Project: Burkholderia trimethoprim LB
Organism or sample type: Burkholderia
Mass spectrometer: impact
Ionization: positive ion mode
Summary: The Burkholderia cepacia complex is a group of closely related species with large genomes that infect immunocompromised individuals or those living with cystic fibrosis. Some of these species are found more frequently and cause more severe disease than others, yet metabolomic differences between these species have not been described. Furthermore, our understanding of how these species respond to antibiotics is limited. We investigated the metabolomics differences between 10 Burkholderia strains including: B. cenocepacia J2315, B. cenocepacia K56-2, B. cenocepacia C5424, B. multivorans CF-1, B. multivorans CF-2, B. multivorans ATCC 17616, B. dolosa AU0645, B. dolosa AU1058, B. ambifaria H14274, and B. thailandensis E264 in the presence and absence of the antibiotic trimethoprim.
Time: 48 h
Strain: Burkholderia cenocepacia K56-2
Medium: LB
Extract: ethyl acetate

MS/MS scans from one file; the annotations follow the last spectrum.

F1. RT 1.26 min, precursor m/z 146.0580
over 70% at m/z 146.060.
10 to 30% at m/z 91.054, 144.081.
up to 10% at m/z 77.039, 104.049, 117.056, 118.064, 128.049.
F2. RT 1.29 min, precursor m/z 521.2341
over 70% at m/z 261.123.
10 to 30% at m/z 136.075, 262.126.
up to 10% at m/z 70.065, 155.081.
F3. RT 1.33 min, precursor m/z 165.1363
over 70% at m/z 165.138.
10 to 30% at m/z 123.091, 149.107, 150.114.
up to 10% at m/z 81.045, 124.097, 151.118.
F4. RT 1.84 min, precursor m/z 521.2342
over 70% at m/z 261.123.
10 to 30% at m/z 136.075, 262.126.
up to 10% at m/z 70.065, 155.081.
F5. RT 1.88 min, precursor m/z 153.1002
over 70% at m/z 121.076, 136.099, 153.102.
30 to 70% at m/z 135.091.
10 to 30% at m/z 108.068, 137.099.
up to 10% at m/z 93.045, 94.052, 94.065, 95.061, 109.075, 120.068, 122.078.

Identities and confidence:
F1 (146.0580): Composition C9H8NO+; not identified further.
Peak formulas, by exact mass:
77.039 = C6H5+ (loss of C3H3NO)
91.054 = C7H7+ (loss of C2HNO)
104.049 = C7H6N+ (loss of C2H2O)
118.064 = C8H8N+ (loss of CO)
128.049 = C9H6N+ (loss of H2O)
146.060 = precursor
F2 (521.2341): Composition C28H33N4O6+; not identified further. Likely class: Carboxylic acids and derivatives.
Peak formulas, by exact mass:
70.065 = C4H8N+
136.075 = C8H10NO+
155.081 = C7H11N2O2+
261.123 = C14H17N2O3+
F3 (165.1363): C10H17N2+; most likely C10H16N2 as [M+H]+. No structure assigned. Likely class: Diazines.
Peak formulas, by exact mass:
81.045 = C4H5N2+ (loss of C6H12)
123.091 = C7H11N2+ (loss of C3H6)
149.107 = C9H13N2+ (loss of CH4)
165.138 = precursor
F4 (521.2342): Composition C28H33N4O6+; not identified further. Likely class: Carboxylic acids and derivatives.
Peak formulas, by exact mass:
70.065 = C4H8N+
136.075 = C8H10NO+
155.081 = C7H11N2O2+
261.123 = C14H17N2O3+
F5 (153.1002): C8H13N2O+; most likely C8H12N2O as [M+H]+. No structure assigned.
Peak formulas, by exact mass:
93.045 = C5H5N2+ (loss of C3H8O)
94.065 = C6H8N+ (loss of C2H5NO)
95.061 = C5H7N2+ (loss of C3H6O)
109.075 = C6H9N2+ (loss of C2H4O)
121.076 = C7H9N2+ (loss of CH4O)
135.091 = C8H11N2+ (loss of H2O)
153.102 = precursor
